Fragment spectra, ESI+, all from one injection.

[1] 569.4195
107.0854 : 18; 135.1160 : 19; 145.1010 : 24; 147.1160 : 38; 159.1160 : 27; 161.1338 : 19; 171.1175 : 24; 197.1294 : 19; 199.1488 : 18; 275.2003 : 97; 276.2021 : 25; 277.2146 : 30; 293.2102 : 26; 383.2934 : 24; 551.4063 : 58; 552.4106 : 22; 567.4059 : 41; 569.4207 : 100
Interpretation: Tentative composition C36H57O5+. Confidence 0.81. RT = 298 s.
Assigned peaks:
- 107.0854 C8H11+
- 135.1160 C10H15+
- 145.1010 C11H13+
- 147.1160 C11H15+
- 159.1160 C12H15+
- 171.1175 C13H15+
- 199.1488 C15H19+
- 275.2003 C18H27O2+
- 277.2146 C18H29O2+
- 293.2102 C18H29O3+
- 383.2934 C26H39O2+ loss of C10H18O3
- 551.4063 C36H55O4+ loss of H2O
- 569.4207 C36H57O5+ (precursor)

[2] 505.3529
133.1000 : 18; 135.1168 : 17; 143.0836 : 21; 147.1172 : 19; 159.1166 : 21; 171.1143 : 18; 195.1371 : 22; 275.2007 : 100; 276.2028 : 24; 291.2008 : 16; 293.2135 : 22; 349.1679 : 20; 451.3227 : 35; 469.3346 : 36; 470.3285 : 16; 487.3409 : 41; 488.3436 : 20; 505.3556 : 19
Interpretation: Ion formula C30H49O6+; adduct and structure open. Confidence 0.98. RT = 304 s.
Assigned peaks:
- 133.1000 C10H13+
- 135.1168 C10H15+
- 147.1172 C11H15+
- 159.1166 C12H15+
- 195.1371 C12H19O2+
- 275.2007 C18H27O2+
- 451.3227 C30H43O3+ loss of 3 H2O
- 487.3409 C30H47O5+ loss of H2O
- 505.3556 C30H49O6+ (precursor)

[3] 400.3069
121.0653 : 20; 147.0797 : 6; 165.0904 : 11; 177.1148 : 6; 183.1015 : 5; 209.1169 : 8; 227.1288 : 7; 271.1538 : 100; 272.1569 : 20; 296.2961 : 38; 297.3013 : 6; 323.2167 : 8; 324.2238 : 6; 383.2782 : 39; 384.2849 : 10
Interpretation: Ion formula C22H42NO5+; adduct and structure open. Confidence 1.00. RT = 333 s.
Assigned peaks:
- 121.0653 C8H9O+
- 147.0797 C10H11O+
- 165.0904 C10H13O2+
- 183.1015 C10H15O3+
- 209.1169 C12H17O3+ loss of C10H25NO2
- 227.1288 C12H19O4+ loss of C10H23NO
- 271.1538 C14H23O5+ loss of C8H19N
- 296.2961 C19H38NO+ loss of C3H4O4
- 383.2782 C22H39O5+ loss of NH3

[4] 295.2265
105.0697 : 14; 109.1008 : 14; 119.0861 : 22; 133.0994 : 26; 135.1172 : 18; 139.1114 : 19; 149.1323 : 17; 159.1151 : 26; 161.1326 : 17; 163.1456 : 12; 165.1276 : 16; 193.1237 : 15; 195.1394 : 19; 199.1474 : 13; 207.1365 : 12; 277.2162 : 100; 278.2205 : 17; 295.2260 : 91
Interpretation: Ion formula C18H31O3+; adduct and structure open. Confidence 1.00. RT = 337 s.
Assigned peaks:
- 105.0697 C8H9+ loss of C10H22O3
- 109.1008 C8H13+ loss of C10H18O3
- 119.0861 C9H11+ loss of C9H20O3
- 135.1172 C10H15+ loss of C8H16O3
- 139.1114 C9H15O+ loss of C9H16O2
- 149.1323 C11H17+ loss of C7H14O3
- 161.1326 C12H17+ loss of C6H14O3
- 165.1276 C11H17O+ loss of C7H14O2
- 199.1474 C15H19+ loss of C3H12O3
- 207.1365 C13H19O2+ loss of C5H12O
- 277.2162 C18H29O2+ loss of H2O
- 295.2260 C18H31O3+ (precursor)

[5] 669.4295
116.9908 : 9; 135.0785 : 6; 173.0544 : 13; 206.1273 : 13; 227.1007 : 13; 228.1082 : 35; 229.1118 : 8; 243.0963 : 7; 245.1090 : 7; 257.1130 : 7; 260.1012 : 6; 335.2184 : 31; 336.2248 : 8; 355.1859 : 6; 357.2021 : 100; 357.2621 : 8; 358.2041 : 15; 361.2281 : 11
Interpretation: No confident match or formula. RT = 337 s

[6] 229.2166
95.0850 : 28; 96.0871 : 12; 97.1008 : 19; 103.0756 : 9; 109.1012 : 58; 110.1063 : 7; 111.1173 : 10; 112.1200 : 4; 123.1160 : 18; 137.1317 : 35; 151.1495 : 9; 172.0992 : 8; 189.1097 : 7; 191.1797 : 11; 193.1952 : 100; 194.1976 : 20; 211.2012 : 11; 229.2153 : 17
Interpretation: C14H29O2+; most likely C14H28O2 as [M+H]+. No structure assigned. Confidence 0.97. RT = 430 s.
Assigned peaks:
- 95.0850 C7H11+ loss of C7H18O2
- 97.1008 C7H13+ loss of C7H16O2
- 103.0756 C5H11O2+ loss of C9H18
- 109.1012 C8H13+ loss of C6H16O2
- 111.1173 C8H15+ loss of C6H14O2
- 123.1160 C9H15+ loss of C5H14O2
- 193.1952 C14H25+ loss of 2 H2O
- 229.2153 C14H29O2+ (precursor)

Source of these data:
Organism or sample type: Cyanobacteria
Acquired on: maXis
Dataset: Cyanobacteria Plate 32 33 34
